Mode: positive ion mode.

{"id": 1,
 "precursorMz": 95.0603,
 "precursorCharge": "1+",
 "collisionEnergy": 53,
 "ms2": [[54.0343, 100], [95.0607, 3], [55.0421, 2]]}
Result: The ion is C5H7N2+. May be an in-source fragment. RT 1002 s.
Peak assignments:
- m/z 54.0343 C3H4N+ loss of C2H3N
- m/z 95.0607 C5H7N2+ (precursor)

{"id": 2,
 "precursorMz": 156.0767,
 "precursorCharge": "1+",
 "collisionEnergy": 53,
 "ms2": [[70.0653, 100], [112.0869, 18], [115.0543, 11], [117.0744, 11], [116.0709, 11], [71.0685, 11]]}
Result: The ion is C6H10N3O2+. RT 993 s.
Peak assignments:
- m/z 70.0653 C4H8N+ loss of C2H2N2O2
- m/z 112.0869 C5H10N3+ loss of CO2
- m/z 116.0709 C5H10NO2+ loss of CN2

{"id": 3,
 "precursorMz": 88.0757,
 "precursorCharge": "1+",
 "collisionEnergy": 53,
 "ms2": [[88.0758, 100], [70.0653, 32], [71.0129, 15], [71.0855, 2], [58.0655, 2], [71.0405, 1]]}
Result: Likely formula C4H9NO ([M+H]+, ion C4H10NO+). RT 1019 s.
Ranked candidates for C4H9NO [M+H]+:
- 2-(1-Aziridinyl)ethanol, OCCN1CC1 (15%)
- pyrrolidin-3-ol, OC1CCNC1 (6%)
- Morpholine, C1COCCN1 (6%)
- 3-aminobutan-2-one, CC(=O)C(C)N (4%)
- none of these (69%)
Peak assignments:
- m/z 58.0655 C3H8N+ loss of CH2O
- m/z 70.0653 C4H8N+ loss of H2O
- m/z 88.0758 C4H10NO+ (precursor)

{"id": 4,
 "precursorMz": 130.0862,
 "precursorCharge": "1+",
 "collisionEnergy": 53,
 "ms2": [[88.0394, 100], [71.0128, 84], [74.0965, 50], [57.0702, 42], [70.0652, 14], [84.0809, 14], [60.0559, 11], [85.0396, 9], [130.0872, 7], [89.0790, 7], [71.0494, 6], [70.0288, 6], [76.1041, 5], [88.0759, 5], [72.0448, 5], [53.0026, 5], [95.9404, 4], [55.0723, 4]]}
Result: Likely formula C6H11NO2 ([M+H]+, ion C6H12NO2+). RT 996 s.
Ranked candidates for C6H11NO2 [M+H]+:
- CC(C)NC(=O)C=CO (in silico) (9%)
- 3-propoxyprop-2-enamide, CCCOC=CC(N)=O (3%)
- 3-hydroxy-N-propylprop-2-enamide, CCCNC(=O)C=CO (3%)
- none of these (85%)
Peak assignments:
- m/z 53.0026 C3HO+ loss of C3H11NO
- m/z 57.0702 C4H9+ loss of C2H3NO2
- m/z 70.0288 C3H4NO+ loss of C3H8O
- m/z 70.0652 C4H8N+ loss of C2H4O2
- m/z 71.0128 C3H3O2+ loss of C3H9N
- m/z 71.0494 C4H7O+ loss of C2H5NO
- m/z 72.0448 C3H6NO+ loss of C3H6O
- m/z 74.0965 C4H12N+ loss of C2O2
- m/z 84.0809 C5H10N+ loss of CH2O2
- m/z 88.0394 C3H6NO2+ loss of C3H6
- m/z 88.0759 C4H10NO+ loss of C2H2O
- m/z 130.0872 C6H12NO2+ (precursor)

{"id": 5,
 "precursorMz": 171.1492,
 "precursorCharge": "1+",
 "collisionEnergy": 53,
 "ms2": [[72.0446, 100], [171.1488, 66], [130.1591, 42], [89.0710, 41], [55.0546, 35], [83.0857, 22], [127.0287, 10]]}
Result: Likely formula C9H18N2O ([M+H]+, ion C9H19N2O+). RT 993 s.
Ranked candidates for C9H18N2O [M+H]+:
- 3-Cyclohexyl-1,1-dimethylurea, CN(C)C(=O)NC1CCCCC1 (44%)
- none of these (56%)
Peak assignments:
- m/z 55.0546 C4H7+
- m/z 72.0446 C3H6NO+ loss of C6H13N
- m/z 83.0857 C6H11+ loss of C3H8N2O
- m/z 89.0710 C3H9N2O+ loss of C6H10
- m/z 171.1488 C9H19N2O+ (precursor)

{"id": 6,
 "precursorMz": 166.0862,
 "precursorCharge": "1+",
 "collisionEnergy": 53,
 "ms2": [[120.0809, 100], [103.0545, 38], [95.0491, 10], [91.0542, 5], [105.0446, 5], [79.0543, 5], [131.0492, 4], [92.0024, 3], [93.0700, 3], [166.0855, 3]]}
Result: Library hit: Phenylalanine; C9H11NO2; [M+H]+; NC(Cc1ccccc1)C(=O)O. Class: Organic acids and derivatives / Carboxylic acids and derivatives. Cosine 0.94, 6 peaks. RT 993 s.
Peak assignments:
- m/z 79.0543 C6H7+ (*c1ccccc1)
- m/z 91.0542 C7H7+ benzyl/tropylium
- m/z 93.0700 C7H9+ (*Cc1ccccc1)
- m/z 95.0491 C6H7O+ loss of C3H5NO
- m/z 103.0545 C8H7+ loss of CH5NO2
- m/z 120.0809 C8H10N+ phenylalanine immonium
- m/z 166.0855 C9H12NO2+ (precursor)

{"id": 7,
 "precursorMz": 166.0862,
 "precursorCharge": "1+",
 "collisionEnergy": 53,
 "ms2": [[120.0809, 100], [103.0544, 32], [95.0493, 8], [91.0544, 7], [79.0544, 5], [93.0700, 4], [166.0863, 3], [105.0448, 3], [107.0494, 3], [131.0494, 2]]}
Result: Phenylalanine, C9H11NO2, [M+H]+, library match (level 2). SMILES NC(Cc1ccccc1)C(=O)O. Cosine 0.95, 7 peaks. RT 1015 s.
Peak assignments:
- m/z 79.0544 C6H7+ (*c1ccccc1)
- m/z 91.0544 C7H7+ benzyl/tropylium
- m/z 93.0700 C7H9+ (*Cc1ccccc1)
- m/z 95.0493 C6H7O+ loss of C3H5NO
- m/z 103.0544 C8H7+ loss of CH5NO2
- m/z 107.0494 C7H7O+ loss of C2H5NO
- m/z 120.0809 C8H10N+ phenylalanine immonium
- m/z 166.0863 C9H12NO2+ (precursor)

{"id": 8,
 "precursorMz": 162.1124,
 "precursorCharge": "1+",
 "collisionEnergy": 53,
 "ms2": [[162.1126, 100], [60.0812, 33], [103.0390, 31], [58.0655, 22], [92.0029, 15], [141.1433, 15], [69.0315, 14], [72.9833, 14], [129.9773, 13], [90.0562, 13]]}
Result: The ion is C7H16NO3+. RT 990 s.
Peak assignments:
- m/z 58.0655 C3H8N+
- m/z 60.0812 C3H10N+
- m/z 103.0390 C4H7O3+ loss of C3H9N
- m/z 162.1126 C7H16NO3+ (precursor)

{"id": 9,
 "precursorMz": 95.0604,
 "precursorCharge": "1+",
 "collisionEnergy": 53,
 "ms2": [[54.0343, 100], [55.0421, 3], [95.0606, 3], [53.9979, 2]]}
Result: The ion is C5H7N2+. RT 1025 s.
Peak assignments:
- m/z 54.0343 C3H4N+ loss of C2H3N
- m/z 95.0606 C5H7N2+ (precursor)

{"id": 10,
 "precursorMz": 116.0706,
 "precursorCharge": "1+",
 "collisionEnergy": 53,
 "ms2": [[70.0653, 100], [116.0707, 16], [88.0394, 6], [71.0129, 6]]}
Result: The ion is C5H10NO2+. Likely class: Carboxylic acids and derivatives. RT 993 s.
Peak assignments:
- m/z 70.0653 C4H8N+ loss of CH2O2
- m/z 71.0129 C3H3O2+ loss of C2H7N
- m/z 88.0394 C3H6NO2+ loss of C2H4
- m/z 116.0707 C5H10NO2+ (precursor)

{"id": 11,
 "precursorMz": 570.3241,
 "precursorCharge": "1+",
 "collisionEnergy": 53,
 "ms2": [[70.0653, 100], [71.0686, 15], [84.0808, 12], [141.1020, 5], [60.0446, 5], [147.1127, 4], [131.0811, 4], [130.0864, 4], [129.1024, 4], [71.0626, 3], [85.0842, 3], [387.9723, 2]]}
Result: The ion is C25H44N7O8+. Likely class: Polypeptides. RT 1009 s.
Peak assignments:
- m/z 60.0446 C2H6NO+
- m/z 70.0653 C4H8N+
- m/z 84.0808 C5H10N+
- m/z 130.0864 C6H12NO2+
- m/z 131.0811 C5H11N2O2+
- m/z 141.1020 C7H13N2O+
- m/z 147.1127 C6H15N2O2+

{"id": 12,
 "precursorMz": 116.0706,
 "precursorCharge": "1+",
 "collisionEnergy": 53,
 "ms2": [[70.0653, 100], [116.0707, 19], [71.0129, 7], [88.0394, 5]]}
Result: Likely formula C5H9NO2 ([M+H]+, ion C5H10NO2+). Likely class: Carboxylic acids and derivatives. RT 1015 s.
Ranked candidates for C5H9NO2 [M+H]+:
- Proline, O=C(O)C1CCCN1 (41%)
- none of these (59%)
Peak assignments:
- m/z 70.0653 C4H8N+ loss of CH2O2
- m/z 71.0129 C3H3O2+ loss of C2H7N
- m/z 88.0394 C3H6NO2+ loss of C2H4
- m/z 116.0707 C5H10NO2+ (precursor)

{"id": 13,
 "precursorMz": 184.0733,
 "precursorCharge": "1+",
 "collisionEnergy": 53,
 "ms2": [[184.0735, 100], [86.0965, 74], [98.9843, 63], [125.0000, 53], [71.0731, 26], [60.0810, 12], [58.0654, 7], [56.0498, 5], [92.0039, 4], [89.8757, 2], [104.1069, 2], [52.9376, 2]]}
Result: The ion is C5H15NO4P+. RT 1025 s.
Peak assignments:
- m/z 56.0498 C3H6N+
- m/z 58.0654 C3H8N+
- m/z 60.0810 C3H10N+
- m/z 86.0965 C5H12N+ loss of H3PO4
- m/z 98.9843 H4O4P+ loss of C5H11N
- m/z 125.0000 C2H6O4P+ loss of C3H9N
- m/z 184.0735 C5H15NO4P+ (precursor)

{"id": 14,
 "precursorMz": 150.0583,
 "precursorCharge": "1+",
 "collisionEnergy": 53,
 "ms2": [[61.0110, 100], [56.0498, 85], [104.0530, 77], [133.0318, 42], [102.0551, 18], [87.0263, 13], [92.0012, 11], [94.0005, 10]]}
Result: Neutral formula C5H11NO2S ([M+H]+); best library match Methionine, SMILES CSCCC(N)C(=O)O. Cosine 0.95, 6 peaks. RT 1022 s.
Peak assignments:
- m/z 56.0498 C3H6N+ loss of C2H6O2S
- m/z 61.0110 C2H5S+ loss of C3H7NO2
- m/z 87.0263 C4H7S+ loss of CH5NO2
- m/z 102.0551 C4H8NO2+ loss of CH4S
- m/z 104.0530 C4H10NS+ loss of CH2O2
- m/z 133.0318 C5H9O2S+ loss of NH3

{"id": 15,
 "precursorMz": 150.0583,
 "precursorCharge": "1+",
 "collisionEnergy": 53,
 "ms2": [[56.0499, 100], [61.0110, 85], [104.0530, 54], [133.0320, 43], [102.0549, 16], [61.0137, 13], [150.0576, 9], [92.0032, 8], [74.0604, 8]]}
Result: C5H11NO2S, seen as [M+H]+. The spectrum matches Methionine, CSCCC(N)C(=O)O (MSI level 2). Compound class: Organic acids and derivatives / Carboxylic acids and derivatives. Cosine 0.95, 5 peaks. RT 999 s.
Peak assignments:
- m/z 56.0499 C3H6N+ loss of C2H6O2S
- m/z 61.0110 C2H5S+ loss of C3H7NO2
- m/z 102.0549 C4H8NO2+ loss of CH4S
- m/z 104.0530 C4H10NS+ loss of CH2O2
- m/z 133.0320 C5H9O2S+ loss of NH3
- m/z 150.0576 C5H12NO2S+ (precursor)

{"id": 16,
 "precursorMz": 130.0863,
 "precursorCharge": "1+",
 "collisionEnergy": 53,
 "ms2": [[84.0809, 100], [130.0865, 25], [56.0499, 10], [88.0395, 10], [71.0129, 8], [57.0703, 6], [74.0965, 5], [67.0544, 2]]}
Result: The ion is C6H12NO2+. Likely class: Carboxylic acids and derivatives. RT 1018 s.
Peak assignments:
- m/z 56.0499 C3H6N+ loss of C3H6O2
- m/z 57.0703 C4H9+ loss of C2H3NO2
- m/z 71.0129 C3H3O2+ loss of C3H9N
- m/z 74.0965 C4H12N+ loss of C2O2
- m/z 84.0809 C5H10N+ loss of CH2O2
- m/z 88.0395 C3H6NO2+ loss of C3H6
- m/z 130.0865 C6H12NO2+ (precursor)

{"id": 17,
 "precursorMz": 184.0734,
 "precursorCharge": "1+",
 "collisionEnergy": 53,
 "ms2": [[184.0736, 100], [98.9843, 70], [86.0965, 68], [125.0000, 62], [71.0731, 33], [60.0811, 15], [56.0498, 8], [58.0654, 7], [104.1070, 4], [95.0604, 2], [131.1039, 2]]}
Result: The ion is C5H15NO4P+. RT 1002 s.
Peak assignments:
- m/z 56.0498 C3H6N+
- m/z 58.0654 C3H8N+
- m/z 60.0811 C3H10N+
- m/z 86.0965 C5H12N+ loss of H3PO4
- m/z 98.9843 H4O4P+ loss of C5H11N
- m/z 104.1070 C5H14NO+ loss of HPO3
- m/z 125.0000 C2H6O4P+ loss of C3H9N
- m/z 184.0736 C5H15NO4P+ (precursor)

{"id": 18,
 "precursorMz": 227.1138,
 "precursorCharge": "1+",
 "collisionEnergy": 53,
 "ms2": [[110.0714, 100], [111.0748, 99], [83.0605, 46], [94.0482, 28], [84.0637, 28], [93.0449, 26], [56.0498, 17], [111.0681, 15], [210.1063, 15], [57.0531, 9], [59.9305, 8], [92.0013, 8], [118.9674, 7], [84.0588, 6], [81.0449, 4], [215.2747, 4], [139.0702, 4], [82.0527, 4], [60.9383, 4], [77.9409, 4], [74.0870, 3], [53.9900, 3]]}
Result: Likely formula C9H14N4O3 ([M+H]+, ion C9H15N4O3+). Likely class: Carboxylic acids and derivatives. RT 1006 s.
Peak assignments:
- m/z 56.0498 C3H6N+
- m/z 81.0449 C4H5N2+
- m/z 83.0605 C4H7N2+
- m/z 93.0449 C5H5N2+
- m/z 110.0714 C5H8N3+

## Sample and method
Acquired on: Thermo Q Exactive Orbitrap
Study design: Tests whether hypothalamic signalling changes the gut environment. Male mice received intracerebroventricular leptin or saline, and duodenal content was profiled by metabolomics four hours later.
Run type: pooled QC
Run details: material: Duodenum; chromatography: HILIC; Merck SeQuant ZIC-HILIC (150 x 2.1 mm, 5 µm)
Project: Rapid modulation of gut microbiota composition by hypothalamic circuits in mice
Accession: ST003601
